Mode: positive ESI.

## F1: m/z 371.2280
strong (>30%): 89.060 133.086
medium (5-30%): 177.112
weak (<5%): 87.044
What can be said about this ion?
The ion is C16H35O9+. Likely class: Organooxygen compounds. Confidence 0.99. RT 3.5 min.
Peaks:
  87.044 C4H7O2+
  89.060 C4H9O2+
  133.086 C6H13O3+
  177.112 C8H17O4+

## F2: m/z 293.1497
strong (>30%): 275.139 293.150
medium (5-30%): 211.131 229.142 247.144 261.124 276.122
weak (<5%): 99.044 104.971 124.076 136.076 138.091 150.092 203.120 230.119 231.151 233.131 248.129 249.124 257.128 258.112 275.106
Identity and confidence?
The ion is C15H21N2O4+. Confidence 1.00. RT 3.4 min.
Peaks:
  99.044 C5H7O2+
  124.076 C7H10NO+
  136.076 C8H10NO+
  138.091 C8H12NO+
  150.092 C9H12NO+
  230.119 C14H16NO2+ (CH5NO2 lost)
  247.144 C14H19N2O2+ (CH2O2 lost)
  248.129 C14H18NO3+ (CH3NO lost)
  249.124 C13H17N2O3+ (C2H4O lost)
  257.128 C15H17N2O2+ (2 H2O lost)
  258.112 C15H16NO3+ (H2O + NH3 lost)
  261.124 C14H17N2O3+ (CH4O lost)
  275.139 C15H19N2O3+ (H2O lost)
  293.150 precursor

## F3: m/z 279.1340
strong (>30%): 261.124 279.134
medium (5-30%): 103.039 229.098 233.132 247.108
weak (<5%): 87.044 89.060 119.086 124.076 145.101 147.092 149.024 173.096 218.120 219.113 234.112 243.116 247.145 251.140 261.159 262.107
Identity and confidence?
The ion is C14H19N2O4+. Confidence 0.91. RT 3.6 min.
Peaks:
  87.044 C4H7O2+
  103.039 C4H7O3+
  119.086 C9H11+
  124.076 C7H10NO+
  145.101 C11H13+
  147.092 C9H11N2+
  149.024 C8H5O3+
  173.096 C12H13O+
  219.113 C12H15N2O2+ (C2H4O2 lost)
  229.098 C13H13N2O2+ (CH6O2 lost)
  234.112 C13H16NO3+ (CH3NO lost)
  247.108 C13H15N2O3+ (CH4O lost)
  251.140 C13H19N2O3+ (CO lost)
  261.124 C14H17N2O3+ (H2O lost)
  279.134 precursor

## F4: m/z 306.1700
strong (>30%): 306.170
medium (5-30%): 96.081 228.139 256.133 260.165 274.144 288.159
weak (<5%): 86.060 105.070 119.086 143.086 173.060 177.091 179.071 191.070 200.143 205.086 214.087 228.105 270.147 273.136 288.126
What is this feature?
The ion is C17H24NO4+. Confidence 1.00. RT 3.7 min.
Peaks:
  86.060 C4H8NO+
  96.081 C6H10N+
  105.070 C8H9+
  119.086 C9H11+
  143.086 C11H11+
  173.060 C11H9O2+
  177.091 C11H13O2+
  179.071 C10H11O3+
  191.070 C11H11O3+
  200.143 C14H18N+
  205.086 C12H13O3+
  228.139 C15H18NO+ (C2H6O3 lost)
  256.133 C16H18NO2+ (CH6O2 lost)
  260.165 C16H22NO2+ (CH2O2 lost)
  274.144 C16H20NO3+ (CH4O lost)
  288.159 C17H22NO3+ (H2O lost)
  306.170 precursor

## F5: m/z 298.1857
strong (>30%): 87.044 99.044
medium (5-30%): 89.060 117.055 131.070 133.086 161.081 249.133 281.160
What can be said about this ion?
Likely formula C12H24O7 ([M+NH4]+, ion C12H28NO7+). Confidence 0.99. RT 3.8 min.
Peaks:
  87.044 C4H7O2+
  89.060 C4H9O2+
  99.044 C5H7O2+
  117.055 C5H9O3+
  131.070 C6H11O3+
  133.086 C6H13O3+
  161.081 C7H13O4+
  249.133 C11H21O6+ (CH7NO lost)
  281.160 C12H25O7+ (NH3 lost)
Candidates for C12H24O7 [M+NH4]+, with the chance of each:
  COC(=O)CCOCCOCCOCCOCCO (30%)
  COCCOC(=O)CCOCCOCCOCCO (in silico) (3%)
  not listed (67%)

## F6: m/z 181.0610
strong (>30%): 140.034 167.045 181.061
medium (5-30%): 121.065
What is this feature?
The ion is C8H9N2O3+. Likely class: Pyridines and derivatives. Confidence 1.00. RT 3.5 min.
Peaks:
  140.034 C6H6NO3+ (C2H3N lost)
  167.045 C7H7N2O3+ (CH2 lost)
  181.061 precursor

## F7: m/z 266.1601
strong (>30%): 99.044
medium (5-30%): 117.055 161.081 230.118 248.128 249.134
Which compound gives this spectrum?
The ion is C11H24NO6+. Confidence 0.99. RT 3.5 min.
Peaks:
  99.044 C5H7O2+
  117.055 C5H9O3+
  161.081 C7H13O4+
  249.134 C11H21O6+ (NH3 lost)

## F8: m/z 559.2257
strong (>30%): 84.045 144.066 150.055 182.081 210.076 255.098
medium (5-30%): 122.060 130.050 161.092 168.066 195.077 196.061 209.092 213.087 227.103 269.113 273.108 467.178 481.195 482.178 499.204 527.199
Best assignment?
Likely formula C23H34N4O12 ([M+H]+, ion C23H35N4O12+). Confidence 0.90. RT 3.4 min.
Peaks:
  84.045 C4H6NO+
  122.060 C7H8NO+
  130.050 C5H8NO3+
  144.066 C6H10NO3+
  150.055 C8H8NO2+
  161.092 C6H13N2O3+
  168.066 C8H10NO3+
  182.081 C9H12NO3+
  195.077 C9H11N2O3+
  196.061 C9H10NO4+
  209.092 C10H13N2O3+
  210.076 C10H12NO4+
  213.087 C9H13N2O4+
  227.103 C10H15N2O4+
  255.098 C11H15N2O5+
  269.113 C12H17N2O5+
  273.108 C11H17N2O6+
  467.178 C20H27N4O9+ (C3H8O3 lost)
  481.195 C21H29N4O9+ (C2H6O3 lost)
  482.178 C21H28N3O10+ (C2H7NO2 lost)
  499.204 C21H31N4O10+ (C2H4O2 lost)
  527.199 C22H31N4O11+ (CH4O lost)

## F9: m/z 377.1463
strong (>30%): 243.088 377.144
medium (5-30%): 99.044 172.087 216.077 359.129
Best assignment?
Riboflavin, C17H20N4O6, [M+H]+, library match (level 2). SMILES Cc1cc2nc3c(=O)[nH]c(=O)nc-3n(CC(O)C(O)C(O)CO)c2cc1C. (Organoheterocyclic compounds / Pteridines and derivatives). RT 3.7 min.
Peaks:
  99.044 C5H7O2+
  172.087 C10H10N3+
  216.077 C11H10N3O2+
  243.088 C12H11N4O2+
  377.144 precursor

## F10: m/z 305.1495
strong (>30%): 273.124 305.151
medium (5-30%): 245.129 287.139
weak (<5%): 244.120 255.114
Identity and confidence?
Likely formula C16H20N2O4 ([M+H]+, ion C16H21N2O4+). Confidence 0.90. RT 3.3 min.
Peaks:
  245.129 C14H17N2O2+ (C2H4O2 lost)
  255.114 C15H15N2O2+ (CH6O2 lost)
  273.124 C15H17N2O3+ (CH4O lost)
  287.139 C16H19N2O3+ (H2O lost)
  305.151 precursor
Candidates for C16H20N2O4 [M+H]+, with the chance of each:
  Tomaymycin, CC=C1CC2C(OC)Nc3cc(O)c(OC)cc3C(=O)N2C1 (39%)
  not listed (61%)

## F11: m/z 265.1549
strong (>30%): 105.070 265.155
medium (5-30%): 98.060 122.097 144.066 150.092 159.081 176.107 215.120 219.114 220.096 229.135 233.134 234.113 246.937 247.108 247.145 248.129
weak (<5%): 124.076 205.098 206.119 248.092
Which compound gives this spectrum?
Likely formula C14H20N2O3 ([M+H]+, ion C14H21N2O3+). Likely class: Carboxylic acids and derivatives. Confidence 0.95. RT 3.7 min.
Peaks:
  98.060 C5H8NO+
  105.070 C8H9+
  122.097 C8H12N+
  124.076 C7H10NO+
  144.066 C6H10NO3+
  150.092 C9H12NO+
  159.081 C11H11O+
  176.107 C11H14NO+ (C3H7NO2 lost)
  205.098 C11H13N2O2+ (C3H8O lost)
  206.119 C12H16NO2+ (C2H5NO lost)
  219.114 C12H15N2O2+ (C2H6O lost)
  220.096 C12H14NO3+ (C2H7N lost)
  229.135 C14H17N2O+ (2 H2O lost)
  234.113 C13H16NO3+ (CH5N lost)
  247.145 C14H19N2O2+ (H2O lost)
  248.129 C14H18NO3+ (NH3 lost)
  265.155 precursor
Candidates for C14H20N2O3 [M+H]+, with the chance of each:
  2-(methylamino)-5-oxo-5-(2-phenylethylamino)pentanoic acid, CNC(CCC(=O)NCCc1ccccc1)C(=O)O (44%)
  not listed (56%)

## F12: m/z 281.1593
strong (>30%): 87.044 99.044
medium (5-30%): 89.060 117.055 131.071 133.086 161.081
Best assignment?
Likely formula C12H24O7 ([M+H]+, ion C12H25O7+). Confidence 0.97. RT 3.8 min.
Peaks:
  87.044 C4H7O2+
  89.060 C4H9O2+
  99.044 C5H7O2+
  117.055 C5H9O3+
  131.071 C6H11O3+
  133.086 C6H13O3+
  161.081 C7H13O4+
Candidates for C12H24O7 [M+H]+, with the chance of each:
  COC(=O)CCOCCOCCOCCOCCO (30%)
  COCCOC(=O)CCOCCOCCOCCO (in silico) (4%)
  not listed (66%)

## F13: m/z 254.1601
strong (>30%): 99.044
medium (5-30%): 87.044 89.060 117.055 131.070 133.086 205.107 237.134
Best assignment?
The ion is C10H24NO6+. Confidence 1.00. RT 3.3 min.
Peaks:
  87.044 C4H7O2+
  89.060 C4H9O2+
  99.044 C5H7O2+
  117.055 C5H9O3+
  131.070 C6H11O3+
  133.086 C6H13O3+
  205.107 C9H17O5+ (CH7NO lost)
  237.134 C10H21O6+ (NH3 lost)

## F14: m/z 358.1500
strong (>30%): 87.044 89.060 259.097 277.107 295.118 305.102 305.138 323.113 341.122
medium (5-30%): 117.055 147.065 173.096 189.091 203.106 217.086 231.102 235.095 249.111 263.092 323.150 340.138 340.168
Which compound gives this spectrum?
Likely formula C16H20O8 ([M+NH4]+, ion C16H24NO8+). Confidence 0.96. RT 3.4 min.
Peaks:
  87.044 C4H7O2+
  89.060 C4H9O2+
  117.055 C5H9O3+
  147.065 C6H11O4+
  173.096 C12H13O+
  189.091 C12H13O2+
  203.106 C13H15O2+
  217.086 C13H13O3+
  231.102 C14H15O3+
  259.097 C15H15O4+ (CH9NO4 lost)
  263.092 C14H15O5+ (C2H9NO3 lost)
  277.107 C15H17O5+ (CH7NO3 lost)
  295.118 C15H19O6+ (CH5NO2 lost)
  305.102 C16H17O6+ (2 H2O + NH3 lost)
  323.113 C16H19O7+ (H2O + NH3 lost)

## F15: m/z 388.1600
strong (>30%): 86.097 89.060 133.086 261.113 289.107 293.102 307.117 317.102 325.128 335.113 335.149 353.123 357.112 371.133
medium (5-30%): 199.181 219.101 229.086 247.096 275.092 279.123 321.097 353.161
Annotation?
The ion is C17H26NO9+. Confidence 1.00. RT 3.8 min.
Peaks:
  89.060 C4H9O2+
  133.086 C6H13O3+
  229.086 C14H13O3+
  247.096 C14H15O4+
  261.113 C15H17O4+
  275.092 C15H15O5+
  279.123 C15H19O5+
  289.107 C16H17O5+ (CH9NO4 lost)
  293.102 C15H17O6+ (C2H9NO3 lost)
  307.117 C16H19O6+ (CH7NO3 lost)
  317.102 C17H17O6+ (H9NO3 lost)
  321.097 C16H17O7+ (CH9NO2 lost)
  325.128 C16H21O7+ (CH5NO2 lost)
  335.113 C17H19O7+ (2 H2O + NH3 lost)
  353.123 C17H21O8+ (H2O + NH3 lost)
  371.133 C17H23O9+ (NH3 lost)

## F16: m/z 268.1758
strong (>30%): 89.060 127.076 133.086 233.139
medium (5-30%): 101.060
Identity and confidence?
Likely formula C11H22O6 ([M+NH4]+, ion C11H26NO6+). Confidence 0.99. RT 3.8 min.
Peaks:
  89.060 C4H9O2+
  101.060 C5H9O2+
  127.076 C7H11O2+
  133.086 C6H13O3+
  233.139 C11H21O5+ (H2O + NH3 lost)

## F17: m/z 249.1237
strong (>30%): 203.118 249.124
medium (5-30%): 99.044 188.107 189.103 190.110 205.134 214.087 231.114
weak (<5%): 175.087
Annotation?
Likely formula C13H16N2O3 ([M+H]+, ion C13H17N2O3+). Confidence 0.70. RT 3.4 min.
Peaks:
  99.044 C5H7O2+
  175.087 C10H11N2O+ (C3H6O2 lost)
  188.107 C12H14NO+ (CH3NO2 lost)
  189.103 C11H13N2O+ (C2H4O2 lost)
  190.110 C11H14N2O+•
  203.118 C12H15N2O+ (CH2O2 lost)
  205.134 C12H17N2O+ (CO2 lost)
  214.087 C13H12NO2+ (H2O + NH3 lost)
  231.114 C13H15N2O2+ (H2O lost)
  249.124 precursor

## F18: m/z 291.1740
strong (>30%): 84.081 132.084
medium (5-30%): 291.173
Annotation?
Likely formula C13H26N2O3S ([M+H]+, ion C13H27N2O3S+). Likely class: Carboxylic acids and derivatives. Confidence 1.00. RT 3.6 min.
Peaks:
  84.081 C5H10N+
  132.084 C6H14NS+
  291.173 precursor

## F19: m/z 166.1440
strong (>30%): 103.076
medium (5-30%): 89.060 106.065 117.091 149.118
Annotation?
Likely formula C7H16O3 ([M+NH4]+, ion C7H20NO3+). Confidence 0.98. RT 3.6 min.
Peaks:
  89.060 C4H9O2+ (C3H11NO lost)
  103.076 C5H11O2+ (C2H9NO lost)
  117.091 C6H13O2+ (CH7NO lost)
  149.118 C7H17O3+ (NH3 lost)
Candidates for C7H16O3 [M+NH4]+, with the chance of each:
  1-ethoxy-2-(2-methoxyethoxy)ethane, CCOCCOCCOC (7%)
  1-ethoxy-2,3-dimethoxypropane, CCOCC(COC)OC (3%)
  not listed (90%)

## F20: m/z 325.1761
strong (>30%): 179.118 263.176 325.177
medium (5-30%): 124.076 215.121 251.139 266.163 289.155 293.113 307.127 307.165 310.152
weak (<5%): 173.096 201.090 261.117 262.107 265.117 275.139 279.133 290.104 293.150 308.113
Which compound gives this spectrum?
The ion is C16H25N2O5+. Confidence 0.91. RT 3.5 min.
Peaks:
  124.076 C7H10NO+
  173.096 C12H13O+
  179.118 C10H15N2O+
  251.139 C13H19N2O3+ (C3H6O2 lost)
  262.107 C14H16NO4+ (C2H9NO lost)
  263.176 C15H23N2O2+ (CH2O3 lost)
  266.163 C14H22N2O3+•
  275.139 C15H19N2O3+ (CH6O2 lost)
  289.155 C16H21N2O3+ (2 H2O lost)
  293.150 C15H21N2O4+ (CH4O lost)
  307.165 C16H23N2O4+ (H2O lost)
  310.152 C15H22N2O5+•
  325.177 precursor

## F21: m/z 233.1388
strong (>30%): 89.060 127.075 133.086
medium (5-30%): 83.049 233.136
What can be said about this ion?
The ion is C11H21O5+. Confidence 0.99. Possibly an in-source product of F16. RT 3.7 min.
Peaks:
  83.049 C5H7O+
  89.060 C4H9O2+
  127.075 C7H11O2+
  133.086 C6H13O3+
  233.136 precursor

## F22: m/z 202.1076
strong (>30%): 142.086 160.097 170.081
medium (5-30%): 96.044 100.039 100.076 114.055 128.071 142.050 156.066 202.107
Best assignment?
The ion is C9H16NO4+. Confidence 1.00. RT 3.7 min.
Peaks:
  96.044 C5H6NO+
  100.039 C4H6NO2+
  100.076 C5H10NO+
  114.055 C5H8NO2+ (C4H8O2 lost)
  128.071 C6H10NO2+ (C3H6O2 lost)
  142.050 C6H8NO3+ (C3H8O lost)
  142.086 C7H12NO2+ (C2H4O2 lost)
  156.066 C7H10NO3+ (C2H6O lost)
  160.097 C7H14NO3+ (C2H2O lost)
  170.081 C8H12NO3+ (CH4O lost)
  202.107 precursor

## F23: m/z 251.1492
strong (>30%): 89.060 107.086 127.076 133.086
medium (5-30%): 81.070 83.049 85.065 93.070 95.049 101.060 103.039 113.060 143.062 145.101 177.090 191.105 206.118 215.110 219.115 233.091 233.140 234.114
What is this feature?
Likely formula C11H22O6 ([M+H]+, ion C11H23O6+). Confidence 0.96. RT 3.8 min.
Peaks:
  81.070 C6H9+
  83.049 C5H7O+
  85.065 C5H9O+
  89.060 C4H9O2+
  93.070 C7H9+
  95.049 C6H7O+
  101.060 C5H9O2+
  103.039 C4H7O3+
  107.086 C8H11+
  113.060 C6H9O2+
  127.076 C7H11O2+
  133.086 C6H13O3+

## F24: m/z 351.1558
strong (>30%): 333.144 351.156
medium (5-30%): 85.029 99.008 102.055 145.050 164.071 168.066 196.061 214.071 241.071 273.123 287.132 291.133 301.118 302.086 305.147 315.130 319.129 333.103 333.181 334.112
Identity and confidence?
The ion is C17H23N2O6+. Confidence 0.91. RT 3.4 min.
Peaks:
  85.029 C4H5O2+
  99.008 C4H3O3+
  102.055 C4H8NO2+
  145.050 C6H9O4+
  164.071 C9H10NO2+
  168.066 C8H10NO3+
  196.061 C9H10NO4+
  214.071 C9H12NO5+
  241.071 C11H13O6+
  273.123 C15H17N2O3+ (C2H6O3 lost)
  301.118 C16H17N2O4+ (CH6O2 lost)
  319.129 C16H19N2O5+ (CH4O lost)
  333.144 C17H21N2O5+ (H2O lost)
  351.156 precursor

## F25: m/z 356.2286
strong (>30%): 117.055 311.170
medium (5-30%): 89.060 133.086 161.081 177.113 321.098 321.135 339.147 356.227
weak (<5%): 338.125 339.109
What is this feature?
Likely formula C15H30O8 ([M+NH4]+, ion C15H34NO8+). Confidence 0.96. RT 3.7 min.
Peaks:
  89.060 C4H9O2+
  117.055 C5H9O3+
  133.086 C6H13O3+
  161.081 C7H13O4+
  177.113 C8H17O4+
  311.170 C13H27O8+ (C2H7N lost)
  356.227 precursor

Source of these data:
Source given for the study: environmental samples
MS platform: Q Exactive
This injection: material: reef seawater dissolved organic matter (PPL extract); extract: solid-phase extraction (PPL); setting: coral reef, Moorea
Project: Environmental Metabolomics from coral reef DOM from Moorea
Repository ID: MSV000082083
